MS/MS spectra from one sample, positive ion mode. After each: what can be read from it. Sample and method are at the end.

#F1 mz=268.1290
70.0655/5% C4H8N+, 84.0810/100% C5H10N+, 85.0650/7% C5H9O+, 86.0965/5% C5H12N+
120.0807/4% C8H10N+, 129.1023/4% C6H13N2O+, 137.0461/8%, 139.0503/26% C6H7N2O2+
140.0343/4%, 151.0509/4% C7H7N2O2+, 204.1128/2%, 205.0975/19% C11H13N2O2+ (loss of CH5NO2)
222.1241/4%, 232.1085/3%, 250.1192/14% C12H16N3O3+ (loss of H2O), 268.1292/35% C12H18N3O4+ precursor
-> C12H18N3O4+; most likely C12H17N3O4 as [M+H]+. No structure assigned. Class: Carboxylic acids and derivatives. (p = 0.97). Retention time: 0.7 min.
Structure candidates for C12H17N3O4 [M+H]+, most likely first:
  NCCCCC(NC(=O)c1ccc[nH]c1=O)C(=O)O (in silico) 0.18
  NCCCCC(NC(=O)c1ncccc1O)C(=O)O (in silico) 0.04
  not listed 0.78

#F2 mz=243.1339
70.0655/52% C4H8N+, 72.0810/18% C4H10N+, 82.0651/4% C5H8N+, 84.0446/55% C4H6NO+
84.0810/20% C5H10N+, 84.9597/3%, 85.0284/4%, 86.0966/100% C5H12N+
87.1000/3%, 98.9842/10%, 102.0911/3%, 110.0717/3%
112.0510/3%, 114.0663/5%, 116.0710/3%, 127.0391/4% C6H7O3+
128.0704/24% C6H10NO2+, 129.1024/14% C6H13N2O+, 132.1019/44% C6H14NO2+, 145.0973/9% C6H13N2O2+ (loss of C5H6O2)
152.0713/5% C8H10NO2+ (loss of C3H9NO2), 175.1191/12%, 180.0657/24% C9H10NO3+ (loss of C2H9NO), 196.9323/8%
197.1283/41% C10H17N2O2+ (loss of CH2O2), 198.0768/4%, 219.9493/5%, 243.1336/9% C11H19N2O4+ precursor
-> Composition C11H19N2O4+; not identified further. (p = 1.00). Retention time: 0.7 min.

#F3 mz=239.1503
60.0813/49% C3H10N+, 70.0655/2%, 84.0809/4%, 107.0603/12% C6H7N2+
112.8958/18%, 119.0605/5% C7H7N2+, 120.1020/14% C5H14NO2+, 121.1053/13%
134.0713/44% C7H8N3+, 135.0551/2%, 136.0871/11% C7H10N3+, 152.0819/9% C7H10N3O+ (loss of C4H9NO)
165.9884/5%, 180.0769/100% C8H10N3O2+ (loss of C3H9N), 180.9042/8%, 181.0808/4%
181.9622/4%, 195.0028/11%, 239.1505/93% C11H19N4O2+ precursor
-> Composition C11H19N4O2+; not identified further. Class: Carboxylic acids and derivatives. (p = 0.98). Retention time: 0.2 min.

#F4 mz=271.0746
70.0655/43% C4H8N+, 72.0811/5% C4H10N+, 84.0809/12% C5H10N+, 86.0966/7% C5H12N+
110.0715/4%, 127.0867/11% C6H11N2O+, 129.1023/8%, 130.0864/3%
134.0602/16% C8H8NO+, 137.0460/3%, 141.1024/4%, 147.1130/3%
149.0710/4% C8H9N2O+, 150.0551/18% C8H8NO2+, 152.0708/100% C8H10NO2+, 153.0743/5%
155.0816/6% C7H11N2O2+, 163.0869/5% C9H11N2O+, 166.0737/4%, 175.0866/7% C10H11N2O+ (loss of CH4O3S)
175.1191/4%, 176.0946/24% C10H12N2O+•, 201.1235/4%, 219.0766/17% C11H11N2O3+ (loss of H4OS)
220.0836/4%, 227.0849/20% C10H15N2O2S+ (loss of CO2), 237.0872/11% C11H13N2O4+ (loss of H2S), 271.0746/51% C11H15N2O4S+ precursor
-> Tentative composition C11H15N2O4S+. (p = 0.77). Retention time: 0.4 min.
Structure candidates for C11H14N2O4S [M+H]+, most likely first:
  Cc1ncc(CO)c(C2NC(C(=O)O)CS2)c1O 0.35
  Cc1ncc(CO)c(C=NC(CS)C(=O)O)c1O (in silico) 0.05
  not listed 0.60

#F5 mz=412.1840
70.0655/16% C4H8N+, 72.0810/4% C4H10N+, 84.0446/2%, 84.0809/6% C5H10N+
86.0965/4% C5H12N+, 88.0394/3%, 102.0552/3%, 110.0714/100% C5H8N3+
112.0506/5% C4H6N3O+, 114.0551/5% C5H8NO2+, 120.0808/3%, 122.0715/3%
129.1023/6% C6H13N2O+, 136.0759/2%, 146.0275/6%, 156.0770/13% C6H10N3O2+
159.1133/2%, 207.0886/4%, 209.1405/4%, 237.1349/3%
249.0985/14% C11H14F3NO2+•, 255.1452/15%, 267.1088/7%, 277.0930/8%
295.1033/37% C18H13F2N2+, 313.1136/3%, 394.1729/9% C20H23F3N3O2+ (loss of H2O), 412.1823/13% C20H25F3N3O3+ precursor
-> Formula only (level 4): C20H24F3N3O3, [M+H]+. Retention time: 0.6 min.
